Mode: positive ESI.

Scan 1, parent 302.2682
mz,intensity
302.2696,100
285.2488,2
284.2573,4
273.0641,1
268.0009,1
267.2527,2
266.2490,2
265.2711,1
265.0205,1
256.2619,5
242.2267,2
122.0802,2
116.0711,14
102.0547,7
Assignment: Composition C17H36NO3+; not identified further. (p = 0.98). Retention time: 6.0 min.
Peak assignments: m/z 102.0547 C4H8NO2+ | m/z 116.0711 C5H10NO2+ | m/z 122.0802 C4H12NO3+ | m/z 256.2619 C16H34NO+ (loss of CH2O2) | m/z 266.2490 C17H32NO+ (loss of 2 H2O) | m/z 284.2573 C17H34NO2+ (loss of H2O) | m/z 302.2696 C17H36NO3+ (precursor)

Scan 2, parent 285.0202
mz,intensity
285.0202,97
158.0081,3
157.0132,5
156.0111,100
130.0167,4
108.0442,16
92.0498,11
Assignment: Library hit: Sulfachloropyridazine; C10H9ClN4O2S; [M+H]+; c1(Cl)ccc(NS(=O)(=O)c2ccc(N)cc2)nn1. Alternative with the same formula: Sulfaclozine (Nc1ccc(S(=O)(=O)Nc2cncc(Cl)n2)cc1). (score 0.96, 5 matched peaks). Retention time: 2.4 min.
Peak assignments: m/z 92.0498 C6H6N+ | m/z 108.0442 C6H6NO+ | m/z 130.0167 C4H5ClN3+ | m/z 156.0111 C6H6NO2S+ | m/z 285.0202 C10H10ClN4O2S+ (precursor)

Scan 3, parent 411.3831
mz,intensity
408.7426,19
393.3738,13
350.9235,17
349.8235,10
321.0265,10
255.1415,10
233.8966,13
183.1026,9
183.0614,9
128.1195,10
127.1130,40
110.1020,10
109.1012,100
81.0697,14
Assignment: Composition C26H51O3+; not identified further. (p = 0.91). Retention time: 11.3 min.
Peak assignments: m/z 81.0697 C6H9+ | m/z 109.1012 C8H13+ | m/z 393.3738 C26H49O2+ (loss of H2O)
Chance of each structure for C26H50O3 [M+H]+: 4-(oxolan-2-yl)butan-2-yl octadecanoate, CCCCCCCCCCCCCCCCCC(=O)OC(C)CCC1CCCO1: 0.13 | 6-(oxiran-2-yl)hexyl octadecanoate, CCCCCCCCCCCCCCCCCC(=O)OCCCCCCC1CO1: 0.05 | not listed: 0.82

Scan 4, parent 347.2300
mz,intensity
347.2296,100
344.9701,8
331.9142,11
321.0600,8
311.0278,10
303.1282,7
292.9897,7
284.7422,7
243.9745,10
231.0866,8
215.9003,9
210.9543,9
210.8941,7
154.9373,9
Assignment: Unassigned. Retention time: 4.1 min.

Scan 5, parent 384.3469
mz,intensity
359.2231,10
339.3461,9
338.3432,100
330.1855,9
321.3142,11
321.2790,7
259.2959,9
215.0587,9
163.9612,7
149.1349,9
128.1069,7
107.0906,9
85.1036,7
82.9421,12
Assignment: Composition C23H46NO3+; not identified further. (p = 0.98). Retention time: 10.3 min.
Peak assignments: m/z 128.1069 C7H14NO+ | m/z 321.2790 C21H37O2+ (loss of C2H9NO) | m/z 321.3142 C22H41O+ (loss of CH5NO2) | m/z 338.3432 C22H44NO+ (loss of CH2O2)

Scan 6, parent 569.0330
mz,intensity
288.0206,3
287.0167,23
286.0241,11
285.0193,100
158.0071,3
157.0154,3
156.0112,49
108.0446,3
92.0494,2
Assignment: Composition C20H19Cl2N8O4S2+; not identified further. (p = 0.99). Retention time: 2.4 min.

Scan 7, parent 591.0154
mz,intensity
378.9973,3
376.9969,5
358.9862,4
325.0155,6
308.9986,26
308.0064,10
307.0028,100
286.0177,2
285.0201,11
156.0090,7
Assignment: Composition C20H18Cl2N8NaO4S2+; not identified further. Class: Benzene and substituted derivatives. (p = 0.97). Retention time: 2.4 min.

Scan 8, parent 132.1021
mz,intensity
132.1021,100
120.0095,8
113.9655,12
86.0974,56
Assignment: C6H14NO2+; most likely C6H13NO2 as [M+H]+. No structure assigned. Class: Carboxylic acids and derivatives. (p = 0.98). Retention time: 7.1 min.
Peak assignments: m/z 86.0974 C5H12N+ (loss of CH2O2) | m/z 132.1021 C6H14NO2+ (precursor)
Chance of each structure for C6H13NO2 [M+H]+: Isoleucine, CCC(C)C(N)C(=O)O: 0.26 | Leucine, CC(C)CC(N)C(=O)O: 0.05 | not listed: 0.69

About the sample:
MS platform: maXis
Study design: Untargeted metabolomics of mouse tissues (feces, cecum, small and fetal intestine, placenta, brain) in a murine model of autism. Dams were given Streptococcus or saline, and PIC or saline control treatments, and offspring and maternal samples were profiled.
Run type: blank
Data set: CalTech murine model autism study
